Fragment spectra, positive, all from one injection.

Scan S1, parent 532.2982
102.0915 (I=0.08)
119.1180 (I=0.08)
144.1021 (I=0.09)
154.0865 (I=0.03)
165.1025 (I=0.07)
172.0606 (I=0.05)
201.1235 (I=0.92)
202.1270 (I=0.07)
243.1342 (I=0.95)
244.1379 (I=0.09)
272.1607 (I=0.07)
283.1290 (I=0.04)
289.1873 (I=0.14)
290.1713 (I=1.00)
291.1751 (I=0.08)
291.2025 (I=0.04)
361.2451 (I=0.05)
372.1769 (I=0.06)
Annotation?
Tentative composition C23H42N5O9+. tR 2.4 min.
Peaks:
  372.1769 C16H26N3O7+
  361.2451 C16H33N4O5+
  290.1713 C12H24N3O5+
  289.1873 C12H25N4O4+
  272.1607 C12H22N3O4+
  243.1342 C11H19N2O4+
  172.0606 C7H10NO4+
  165.1025 C9H13N2O+
  144.1021 C7H14NO2+
  119.1180 C5H15N2O+
  102.0915 C5H12NO+

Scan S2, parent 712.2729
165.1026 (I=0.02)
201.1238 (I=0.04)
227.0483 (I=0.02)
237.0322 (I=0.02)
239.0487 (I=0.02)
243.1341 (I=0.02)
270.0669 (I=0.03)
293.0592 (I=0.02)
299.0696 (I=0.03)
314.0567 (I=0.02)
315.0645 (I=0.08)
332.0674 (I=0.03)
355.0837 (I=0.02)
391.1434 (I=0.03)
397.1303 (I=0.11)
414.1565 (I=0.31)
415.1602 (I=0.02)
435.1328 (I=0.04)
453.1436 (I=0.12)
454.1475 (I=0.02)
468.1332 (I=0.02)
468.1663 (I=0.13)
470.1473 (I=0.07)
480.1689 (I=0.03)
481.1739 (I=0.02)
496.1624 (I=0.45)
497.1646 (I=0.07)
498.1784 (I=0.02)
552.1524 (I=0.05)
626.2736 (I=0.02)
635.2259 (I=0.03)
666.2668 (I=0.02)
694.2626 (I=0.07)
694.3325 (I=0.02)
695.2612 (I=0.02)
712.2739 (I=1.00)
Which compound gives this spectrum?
Formula C33H38FN7O10 ([M+H]+), rings plus double bonds: 18. No structure assigned. tR 2.5 min.
Peaks:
  712.2739 C33H39FN7O10+ (precursor)
  694.2626 C33H37FN7O9+ (loss of H2O)
  666.2668 C32H37FN7O8+ (loss of CH2O2)
  635.2259 C31H32FN6O8+ (loss of C2H7NO2)
  626.2736 C30H37FN7O7+ (loss of C3H2O3)
  552.1524 C26H23FN5O8+
  481.1739 C21H26FN4O8+
  480.1689 C24H23FN5O5+
  391.1434 C26H19N2O2+
  243.1341 C11H19N2O4+

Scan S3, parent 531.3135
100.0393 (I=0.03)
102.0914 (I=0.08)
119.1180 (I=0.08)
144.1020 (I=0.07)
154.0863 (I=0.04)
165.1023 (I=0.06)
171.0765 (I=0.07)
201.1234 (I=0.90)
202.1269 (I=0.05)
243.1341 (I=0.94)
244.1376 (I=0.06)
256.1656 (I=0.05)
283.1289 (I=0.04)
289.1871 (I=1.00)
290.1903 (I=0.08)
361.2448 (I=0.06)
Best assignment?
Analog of deferoxamine (CC(=O)N(O)CCCCCNC(=O)CCC(=O)N(O)CCCCCNC(=O)CCC(=O)N(O)CCCCCN); mass difference -30.0470, -C2H6. 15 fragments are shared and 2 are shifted. Ion C23H43N6O8+, neutral C23H42N6O8. Treat the relationship as a lead only. tR 2.5 min.
Peaks:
  361.2448 C16H33N4O5+
  289.1871 C12H25N4O4+
  283.1289 C13H19N2O5+
  243.1341 C11H19N2O4+
  171.0765 C7H11N2O3+
  165.1023 C9H13N2O+
  154.0863 C8H12NO2+
  144.1020 C7H14NO2+
  119.1180 C5H15N2O+
  102.0914 C5H12NO+
  100.0393 C4H6NO2+

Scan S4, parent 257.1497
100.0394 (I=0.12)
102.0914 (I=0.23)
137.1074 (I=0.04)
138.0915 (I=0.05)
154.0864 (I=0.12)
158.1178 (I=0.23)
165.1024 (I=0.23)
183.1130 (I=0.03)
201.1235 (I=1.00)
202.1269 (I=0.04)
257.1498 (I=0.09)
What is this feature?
The ion is C12H21N2O4+. tR 2.5 min.
Peaks:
  257.1498 C12H21N2O4+ (precursor)
  165.1024 C9H13N2O+ (loss of C3H8O3)
  158.1178 C8H16NO2+ (loss of C4H5NO2)
  154.0864 C8H12NO2+
  138.0915 C8H12NO+
  137.1074 C8H13N2+
  102.0914 C5H12NO+
  100.0394 C4H6NO2+

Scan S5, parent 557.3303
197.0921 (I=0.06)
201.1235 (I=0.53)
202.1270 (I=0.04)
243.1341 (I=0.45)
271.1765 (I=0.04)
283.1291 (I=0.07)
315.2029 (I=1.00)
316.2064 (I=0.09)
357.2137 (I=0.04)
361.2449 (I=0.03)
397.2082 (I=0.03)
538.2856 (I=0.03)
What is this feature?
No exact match. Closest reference: deferoxamine, CC(=O)N(O)CCCCCNC(=O)CCC(=O)N(O)CCCCCNC(=O)CCC(=O)N(O)CCCCCN ([M+H]+ 561.3606), shifted by -4.0313 (-H4). (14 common, 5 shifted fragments) So [M+H]+ of C25H44N6O8. The link is tentative. tR 2.5 min.
Peaks:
  397.2082 C18H29N4O6+
  361.2449 C16H33N4O5+
  357.2137 C16H29N4O5+
  315.2029 C14H27N4O4+
  283.1291 C13H19N2O5+
  243.1341 C11H19N2O4+
  197.0921 C9H13N2O3+

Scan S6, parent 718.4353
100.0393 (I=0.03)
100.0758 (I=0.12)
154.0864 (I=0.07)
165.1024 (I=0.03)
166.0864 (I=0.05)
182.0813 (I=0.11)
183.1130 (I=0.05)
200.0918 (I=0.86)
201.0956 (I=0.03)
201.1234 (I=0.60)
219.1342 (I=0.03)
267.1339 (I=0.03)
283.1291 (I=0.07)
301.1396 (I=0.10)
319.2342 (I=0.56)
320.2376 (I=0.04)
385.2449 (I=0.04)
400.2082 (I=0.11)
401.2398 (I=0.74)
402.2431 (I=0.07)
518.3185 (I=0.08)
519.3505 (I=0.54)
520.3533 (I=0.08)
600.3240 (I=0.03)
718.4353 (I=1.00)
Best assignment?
C32H60N7O11+; most likely C32H59N7O11 as [M+H]+. No structure assigned. tR 2.5 min.
Peaks:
  718.4353 C32H60N7O11+ (precursor)
  519.3505 C23H47N6O7+
  518.3185 C23H44N5O8+
  400.2082 C18H30N3O7+
  385.2449 C18H33N4O5+
  319.2342 C14H31N4O4+
  301.1396 C13H21N2O6+
  283.1291 C13H19N2O5+
  200.0918 C9H14NO4+
  183.1130 C9H15N2O2+
  182.0813 C9H12NO3+
  166.0864 C9H12NO2+
  154.0864 C8H12NO2+
  100.0758 C5H10NO+

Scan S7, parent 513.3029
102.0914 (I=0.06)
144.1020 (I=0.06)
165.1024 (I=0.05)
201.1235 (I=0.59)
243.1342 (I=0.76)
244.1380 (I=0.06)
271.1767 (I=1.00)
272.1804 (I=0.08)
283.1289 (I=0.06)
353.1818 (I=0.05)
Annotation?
The ion is C23H41N6O7+. Another ion of the same compound would help confirm this. tR 2.6 min.
Peaks:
  353.1818 C16H25N4O5+
  283.1289 C13H19N2O5+
  271.1767 C12H23N4O3+
  243.1342 C11H19N2O4+
  165.1024 C9H13N2O+
  144.1020 C7H14NO2+
  102.0914 C5H12NO+

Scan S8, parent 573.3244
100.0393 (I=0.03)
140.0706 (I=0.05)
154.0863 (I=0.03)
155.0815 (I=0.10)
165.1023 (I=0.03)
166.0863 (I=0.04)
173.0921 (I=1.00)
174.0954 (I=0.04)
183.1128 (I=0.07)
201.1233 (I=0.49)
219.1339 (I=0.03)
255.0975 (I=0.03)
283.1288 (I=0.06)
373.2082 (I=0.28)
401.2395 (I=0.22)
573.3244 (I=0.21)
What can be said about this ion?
C25H45N6O9+; most likely C25H44N6O9 as [M+H]+. No structure assigned. Likely class: Macrolactams. tR 2.6 min.
Peaks:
  573.3244 C25H45N6O9+ (precursor)
  401.2395 C18H33N4O6+
  373.2082 C16H29N4O6+
  283.1288 C13H19N2O5+
  183.1128 C9H15N2O2+
  173.0921 C7H13N2O3+
  166.0863 C9H12NO2+
  155.0815 C7H11N2O2+
  140.0706 C7H10NO2+
Chance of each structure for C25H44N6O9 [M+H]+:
  O=C1CCC(=O)N(O)CCCCCNC(=O)CCC(=O)N(O)CCCCNC(=O)CCC(=O)N(O)CCCCN1 (18%)
  O=C1CCC(=O)N(O)CCCCCNC(=O)CCC(=O)N(O)CCCNC(=O)CCC(=O)N(O)CCCCCN1 (in silico) (7%)
  something else (75%)

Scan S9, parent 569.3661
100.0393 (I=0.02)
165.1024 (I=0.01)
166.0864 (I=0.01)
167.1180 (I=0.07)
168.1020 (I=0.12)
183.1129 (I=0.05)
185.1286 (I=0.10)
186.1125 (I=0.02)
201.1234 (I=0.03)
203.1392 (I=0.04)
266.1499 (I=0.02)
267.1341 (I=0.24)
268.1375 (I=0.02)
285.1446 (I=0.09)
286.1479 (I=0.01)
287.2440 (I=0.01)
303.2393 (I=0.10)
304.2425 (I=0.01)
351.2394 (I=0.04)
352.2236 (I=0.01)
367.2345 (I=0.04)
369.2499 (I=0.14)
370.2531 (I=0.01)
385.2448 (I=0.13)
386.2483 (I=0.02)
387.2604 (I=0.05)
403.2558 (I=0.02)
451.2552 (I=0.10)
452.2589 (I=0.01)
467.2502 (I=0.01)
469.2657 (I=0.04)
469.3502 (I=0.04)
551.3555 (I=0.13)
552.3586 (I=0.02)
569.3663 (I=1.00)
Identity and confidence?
C27H49N6O7+; most likely C27H48N6O7 as [M+H]+. No structure assigned. tR 2.6 min.
Peaks:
  569.3663 C27H49N6O7+ (precursor)
  551.3555 C27H47N6O6+ (loss of H2O)
  469.3502 C23H45N6O4+
  469.2657 C22H37N4O7+
  451.2552 C22H35N4O6+
  403.2558 C18H35N4O6+
  387.2604 C18H35N4O5+
  385.2448 C18H33N4O5+
  369.2499 C18H33N4O4+
  367.2345 C18H31N4O4+
  351.2394 C18H31N4O3+
  303.2393 C14H31N4O3+
  287.2440 C14H31N4O2+
  285.1446 C13H21N2O5+
  267.1341 C13H19N2O4+
  266.1499 C13H20N3O3+
  203.1392 C9H19N2O3+
  186.1125 C9H16NO3+
  185.1286 C9H17N2O2+
  183.1129 C9H15N2O2+
  168.1020 C9H14NO2+
  167.1180 C9H15N2O+
  100.0393 C4H6NO2+

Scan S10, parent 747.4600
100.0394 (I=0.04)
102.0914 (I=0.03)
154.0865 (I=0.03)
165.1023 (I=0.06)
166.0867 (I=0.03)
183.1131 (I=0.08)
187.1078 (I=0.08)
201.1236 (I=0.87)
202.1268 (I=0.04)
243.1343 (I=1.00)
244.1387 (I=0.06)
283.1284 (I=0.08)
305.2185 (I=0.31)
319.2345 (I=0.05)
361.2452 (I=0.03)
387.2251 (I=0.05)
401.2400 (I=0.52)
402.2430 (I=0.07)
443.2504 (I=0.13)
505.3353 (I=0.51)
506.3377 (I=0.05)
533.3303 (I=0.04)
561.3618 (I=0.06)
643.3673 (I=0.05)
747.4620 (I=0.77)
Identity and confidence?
C33H63N8O11+; most likely C33H62N8O11 as [M+H]+. No structure assigned. tR 2.6 min.
Peaks:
  747.4620 C33H63N8O11+ (precursor)
  643.3673 C29H51N6O10+
  533.3303 C23H45N6O8+
  505.3353 C22H45N6O7+
  305.2185 C13H29N4O4+
  283.1284 C13H19N2O5+
  243.1343 C11H19N2O4+
  187.1078 C8H15N2O3+
  183.1131 C9H15N2O2+
  165.1023 C9H13N2O+
Chance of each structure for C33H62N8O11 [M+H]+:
  CC(=O)NCCCCCN(O)C(=O)NCCCCCN(O)C(=O)CCC(=O)NCCCCCN(O)C(=O)CCC(=O)NCCCCCN(O)C(C)=O (10%)
  CC(=O)N(O)CCCCCNC(=O)CCC(=O)N(O)CCCCCNC(=O)CCC(=O)N(O)CCCCCNC(=O)CCC(=O)N(O)CCCCN (in silico) (8%)
  something else (82%)

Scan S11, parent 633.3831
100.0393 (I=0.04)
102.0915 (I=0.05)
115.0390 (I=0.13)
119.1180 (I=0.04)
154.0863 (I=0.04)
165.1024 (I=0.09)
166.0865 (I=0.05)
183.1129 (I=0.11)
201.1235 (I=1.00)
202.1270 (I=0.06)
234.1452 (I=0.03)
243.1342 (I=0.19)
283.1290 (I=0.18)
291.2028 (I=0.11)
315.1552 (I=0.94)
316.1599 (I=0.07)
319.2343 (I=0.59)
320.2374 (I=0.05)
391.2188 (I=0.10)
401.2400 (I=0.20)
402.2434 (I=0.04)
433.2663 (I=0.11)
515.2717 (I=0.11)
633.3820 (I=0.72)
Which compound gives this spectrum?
C28H53N6O10+; most likely C28H52N6O10 as [M+H]+. No structure assigned. Likely class: Fatty Acyls. tR 2.6 min.
Peaks:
  633.3820 C28H53N6O10+ (precursor)
  515.2717 C23H39N4O9+
  433.2663 C19H37N4O7+
  401.2400 C18H33N4O6+
  391.2188 C16H31N4O7+
  319.2343 C14H31N4O4+
  315.1552 C14H23N2O6+
  291.2028 C12H27N4O4+
  283.1290 C13H19N2O5+
  243.1342 C11H19N2O4+
  183.1129 C9H15N2O2+
  166.0865 C9H12NO2+
  165.1024 C9H13N2O+
  115.0390 C5H7O3+
  102.0915 C5H12NO+

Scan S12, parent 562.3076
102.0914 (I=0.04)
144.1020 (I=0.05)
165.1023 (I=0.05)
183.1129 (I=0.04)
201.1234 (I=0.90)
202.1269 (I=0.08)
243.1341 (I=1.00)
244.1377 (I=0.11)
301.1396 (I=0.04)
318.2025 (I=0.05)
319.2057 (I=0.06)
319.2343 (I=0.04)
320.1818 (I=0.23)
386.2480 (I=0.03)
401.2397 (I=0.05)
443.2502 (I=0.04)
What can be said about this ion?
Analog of MFO-1 (CC(=O)N(O)CCCCCNC(=O)CCC(=O)N(O)CCCCCNC(=O)CCC(=O)N(O)CCCCC(=O)O); mass difference -14.0157, -CH2. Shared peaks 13, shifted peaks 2. Ion C24H44N5O10+, neutral C24H43N5O10. The formula is firmer than the structure. tR 2.7 min.
Peaks:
  443.2502 C20H35N4O7+
  320.1818 C13H26N3O6+
  301.1396 C13H21N2O6+
  243.1341 C11H19N2O4+
  183.1129 C9H15N2O2+
  165.1023 C9H13N2O+
  144.1020 C7H14NO2+
  102.0914 C5H12NO+

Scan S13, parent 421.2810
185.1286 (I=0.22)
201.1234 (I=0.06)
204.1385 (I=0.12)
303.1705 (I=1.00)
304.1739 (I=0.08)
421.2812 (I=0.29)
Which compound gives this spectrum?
C22H37N4O4+; most likely C22H36N4O4 as [M+H]+. No structure assigned. Likely class: Benzene and substituted derivatives. tR 2.7 min.
Peaks:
  421.2812 C22H37N4O4+ (precursor)
  303.1705 C17H23N2O3+
  204.1385 C13H18NO+
  185.1286 C9H17N2O2+
Chance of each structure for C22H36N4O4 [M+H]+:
  NCCCCCN(O)C(=O)CCC(=O)NCCCCCNC(=O)Cc1ccccc1 (in silico) (20%)
  something else (80%)

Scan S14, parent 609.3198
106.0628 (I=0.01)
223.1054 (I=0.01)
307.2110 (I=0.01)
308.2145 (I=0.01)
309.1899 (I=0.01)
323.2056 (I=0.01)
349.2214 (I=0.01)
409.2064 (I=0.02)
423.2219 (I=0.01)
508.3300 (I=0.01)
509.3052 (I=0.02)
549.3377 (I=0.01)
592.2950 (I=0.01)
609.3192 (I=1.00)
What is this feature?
C26H46N6O9, seen as [M+Na]+; assigned to desmethylenylnocardamine, O=C1CCC(=O)N(O)CCCCCNC(=O)CCC(=O)N(O)CCCCNC(=O)CCC(=O)N(O)CCCCCN1. Likely class: Macrolactams. tR 2.7 min.
Peaks:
  609.3192 C26H46N6NaO9+ (precursor)
  592.2950 C26H43N5NaO9+ (loss of NH3)
  509.3052 C22H42N6NaO6+
  423.2219 C18H32N4NaO6+
  409.2064 C17H30N4NaO6+
  308.2145 C22H28O+•
  223.1054 C9H16N2NaO3+
  106.0628 C5H9NNa+
Chance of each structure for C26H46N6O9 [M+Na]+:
  desmethylenylnocardamine, O=C1CCC(=O)N(O)CCCCCNC(=O)CCC(=O)N(O)CCCCNC(=O)CCC(=O)N(O)CCCCCN1 (98%)
  something else (2%)

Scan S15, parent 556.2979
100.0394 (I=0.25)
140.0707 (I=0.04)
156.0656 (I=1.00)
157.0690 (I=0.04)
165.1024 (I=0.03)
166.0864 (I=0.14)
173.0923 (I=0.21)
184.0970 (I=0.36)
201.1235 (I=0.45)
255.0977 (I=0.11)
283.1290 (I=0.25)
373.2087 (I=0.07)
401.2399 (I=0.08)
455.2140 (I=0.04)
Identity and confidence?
The ion is C25H42N5O9+. Another ion of the same compound would help confirm this. tR 2.8 min.
Peaks:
  455.2140 C20H31N4O8+
  401.2399 C18H33N4O6+
  373.2087 C16H29N4O6+
  283.1290 C13H19N2O5+
  255.0977 C11H15N2O5+
  184.0970 C9H14NO3+
  173.0923 C7H13N2O3+
  166.0864 C9H12NO2+
  156.0656 C7H10NO3+
  100.0394 C4H6NO2+

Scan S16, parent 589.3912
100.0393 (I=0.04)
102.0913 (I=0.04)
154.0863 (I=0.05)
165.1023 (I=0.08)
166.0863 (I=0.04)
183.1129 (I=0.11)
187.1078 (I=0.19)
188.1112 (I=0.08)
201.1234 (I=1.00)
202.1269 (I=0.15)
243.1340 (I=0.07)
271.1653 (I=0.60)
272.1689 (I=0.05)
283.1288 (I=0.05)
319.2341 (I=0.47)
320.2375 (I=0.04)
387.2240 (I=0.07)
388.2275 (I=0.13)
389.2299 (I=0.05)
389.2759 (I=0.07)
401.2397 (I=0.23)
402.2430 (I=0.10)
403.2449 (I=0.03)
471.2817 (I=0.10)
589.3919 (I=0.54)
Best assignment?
Level 3: related to the [M+H]+ ion of deferoxamine, CC(=O)N(O)CCCCCNC(=O)CCC(=O)N(O)CCCCCNC(=O)CCC(=O)N(O)CCCCCN, with +C2H4 (+28.0313 Da). 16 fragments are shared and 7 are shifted. Formula C27H52N6O8, [M+H]+. The link is tentative. tR 2.8 min.
Peaks:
  589.3919 C27H53N6O8+ (precursor)
  401.2397 C18H33N4O6+
  389.2759 C18H37N4O5+
  319.2341 C14H31N4O4+
  283.1288 C13H19N2O5+
  271.1653 C13H23N2O4+
  243.1340 C11H19N2O4+
  183.1129 C9H15N2O2+
  166.0863 C9H12NO2+
  165.1023 C9H13N2O+
  154.0863 C8H12NO2+
  102.0913 C5H12NO+
  100.0393 C4H6NO2+

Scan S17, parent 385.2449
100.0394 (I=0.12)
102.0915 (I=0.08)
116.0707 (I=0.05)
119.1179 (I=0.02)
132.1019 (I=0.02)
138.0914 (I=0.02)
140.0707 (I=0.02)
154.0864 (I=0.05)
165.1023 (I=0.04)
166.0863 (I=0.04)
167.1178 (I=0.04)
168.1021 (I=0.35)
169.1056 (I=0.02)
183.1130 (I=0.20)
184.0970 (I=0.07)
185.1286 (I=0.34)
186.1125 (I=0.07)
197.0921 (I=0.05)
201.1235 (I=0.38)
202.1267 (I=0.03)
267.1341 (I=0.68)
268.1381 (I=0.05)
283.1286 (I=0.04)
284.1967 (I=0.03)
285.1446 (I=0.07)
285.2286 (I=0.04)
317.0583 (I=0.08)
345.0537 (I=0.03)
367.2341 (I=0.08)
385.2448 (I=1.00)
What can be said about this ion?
The ion is C18H33N4O5+. Possibly formed in the source. tR 2.8 min.
Peaks:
  385.2448 C18H33N4O5+ (precursor)
  367.2341 C18H31N4O4+ (loss of H2O)
  285.2286 C14H29N4O2+
  285.1446 C13H21N2O5+
  283.1286 C13H19N2O5+
  267.1341 C13H19N2O4+
  197.0921 C9H13N2O3+
  186.1125 C9H16NO3+
  185.1286 C9H17N2O2+
  184.0970 C9H14NO3+
  183.1130 C9H15N2O2+
  168.1021 C9H14NO2+
  167.1178 C9H15N2O+
  166.0863 C9H12NO2+
  165.1023 C9H13N2O+
  154.0864 C8H12NO2+
  116.0707 C5H10NO2+
  102.0915 C5H12NO+
  100.0394 C4H6NO2+

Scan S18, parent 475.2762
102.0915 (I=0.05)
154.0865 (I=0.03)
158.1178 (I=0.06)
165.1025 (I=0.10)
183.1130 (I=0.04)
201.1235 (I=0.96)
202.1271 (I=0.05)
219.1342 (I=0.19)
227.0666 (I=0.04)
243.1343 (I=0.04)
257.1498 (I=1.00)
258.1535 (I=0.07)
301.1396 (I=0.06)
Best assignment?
C21H39N4O8+; most likely C21H38N4O8 as [M+H]+. No structure assigned. Likely class: Fatty Acyls. tR 2.8 min.
Peaks:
  301.1396 C13H21N2O6+
  257.1498 C12H21N2O4+
  219.1342 C9H19N2O4+
  165.1025 C9H13N2O+
  158.1178 C8H16NO2+
  102.0915 C5H12NO+
Chance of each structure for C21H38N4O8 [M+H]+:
  CCC(=O)N(O)CCCCCNC(=O)CCC(=O)N(O)CCCCCNC(=O)CCC(=O)O (in silico) (13%)
  CCC(=O)NCCCCCN(O)C(=O)CCC(=O)NCCCCCN(O)C(=O)CCC(=O)O (in silico) (3%)
  something else (84%)

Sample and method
Source: Streptomyces sp.
MS platform: Q Exactive
Medium: ISP-2 agar
Material: culture extract
Method: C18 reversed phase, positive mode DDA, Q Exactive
Time: 14 days
Extract: methanol
Study: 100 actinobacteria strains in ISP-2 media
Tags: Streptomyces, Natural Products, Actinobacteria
